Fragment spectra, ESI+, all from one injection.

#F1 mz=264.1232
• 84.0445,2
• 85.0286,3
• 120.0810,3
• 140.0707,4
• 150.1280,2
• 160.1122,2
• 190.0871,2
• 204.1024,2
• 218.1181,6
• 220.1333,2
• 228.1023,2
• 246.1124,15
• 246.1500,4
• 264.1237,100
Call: Ion formula C14H18NO4+; adduct and structure open. Confidence 1.00. Retention time: 125 s.
Peak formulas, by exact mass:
- 264.1237: C14H18NO4+ precursor
- 246.1124: C14H16NO3+ loss of H2O
- 228.1023: C14H14NO2+ loss of 2 H2O
- 220.1333: C13H18NO2+ loss of CO2
- 218.1181: C13H16NO2+ loss of CH2O2
- 204.1024: C12H14NO2+ loss of C2H4O2
- 190.0871: C11H12NO2+ loss of C3H6O2
- 160.1122: C11H14N+ loss of C3H4O4
- 150.1280: C10H16N+ loss of C4H2O4
- 140.0707: C7H10NO2+ loss of C7H8O2
- 120.0810: C8H10N+ loss of C6H8O4
- 85.0286: C4H5O2+ loss of C10H13NO2
- 84.0445: C4H6NO+ loss of C10H12O3

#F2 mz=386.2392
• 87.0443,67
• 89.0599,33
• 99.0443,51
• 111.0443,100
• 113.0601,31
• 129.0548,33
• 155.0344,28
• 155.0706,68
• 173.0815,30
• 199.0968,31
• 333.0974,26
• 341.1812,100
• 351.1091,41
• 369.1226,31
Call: Likely formula C16H32O9 ([M+NH4]+, ion C16H36NO9+). Class: Organooxygen compounds. Confidence 0.95. Retention time: 126 s.
Peak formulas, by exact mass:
- 341.1812: C14H29O9+ loss of C2H7N
- 199.0968: C10H15O4+ loss of C6H21NO5
- 173.0815: C8H13O4+
- 155.0706: C8H11O3+
- 155.0344: C7H7O4+
- 129.0548: C6H9O3+
- 113.0601: C6H9O2+
- 111.0443: C6H7O2+
- 99.0443: C5H7O2+
- 89.0599: C4H9O2+
- 87.0443: C4H7O2+

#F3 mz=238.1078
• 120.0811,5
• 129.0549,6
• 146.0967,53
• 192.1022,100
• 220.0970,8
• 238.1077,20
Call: Likely formula C12H15NO4 ([M+H]+, ion C12H16NO4+). Confidence 0.98. Retention time: 128 s.
Peak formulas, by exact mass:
- 238.1077: C12H16NO4+ precursor
- 220.0970: C12H14NO3+ loss of H2O
- 192.1022: C11H14NO2+ loss of CH2O2
- 146.0967: C10H12N+ loss of C2H4O4
- 129.0549: C6H9O3+ loss of C6H7NO
- 120.0811: C8H10N+ loss of C4H6O4
Chance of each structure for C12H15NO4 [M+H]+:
- 30% 1-carboxyethylphenylalanine, CC(NC(Cc1ccccc1)C(=O)O)C(=O)O
- 70% something else

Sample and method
Source given for the study: environmental samples
MS platform: Q Exactive
Preparation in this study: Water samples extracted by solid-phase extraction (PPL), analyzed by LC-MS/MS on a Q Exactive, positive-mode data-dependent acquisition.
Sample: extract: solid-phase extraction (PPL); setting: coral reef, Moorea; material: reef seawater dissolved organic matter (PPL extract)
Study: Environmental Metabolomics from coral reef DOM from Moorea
